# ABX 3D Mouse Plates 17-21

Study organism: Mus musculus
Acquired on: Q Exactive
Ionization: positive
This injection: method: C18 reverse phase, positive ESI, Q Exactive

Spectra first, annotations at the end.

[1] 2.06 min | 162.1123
strong (>30%): 83.0493 [C5H7O+ (loss of C2H9NO2)] 84.9597 100.0755 [C5H10NO+ (loss of C2H6O2)] 139.9820 144.1017 [C7H14NO2+ (loss of H2O)]
medium (5-30%): 72.0813 [C4H10N+ (loss of C3H6O3)] 80.9452 82.0651 [C5H8N+ (loss of C2H8O3)] 102.9703 116.9660 138.9863
[2] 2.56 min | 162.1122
strong (>30%): 83.0493 [C5H7O+ (loss of C2H9NO2)] 100.0755 [C5H10NO+ (loss of C2H6O2)] 139.9821 144.1019 [C7H14NO2+ (loss of H2O)]
medium (5-30%): 72.0809 [C4H10N+ (loss of C3H6O3)] 82.0652 [C5H8N+ (loss of C2H8O3)] 84.9597 116.9659 121.9568 138.9852
weak (<5%): 82.9057
[3] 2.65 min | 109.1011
strong (>30%): 67.0545 [C5H7+ (loss of C3H6)] 81.0699 [C6H9+ (loss of C2H4)] 109.1011 [C8H13+ precursor]
medium (5-30%): 55.0547 [C4H7+ (loss of C4H6)]
weak (<5%): 53.0027 65.0388 68.0577 69.0701 [C5H9+ (loss of C3H4)] 79.0542 [C6H7+ (loss of C2H6)] 82.0732 87.0041 107.0854

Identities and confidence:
1 (162.1123): Ion formula C7H16NO3+; adduct and structure open.
2 (162.1122): Ion formula C7H16NO3+; adduct and structure open.
3 (109.1011): Ion formula C8H13+; adduct and structure open.
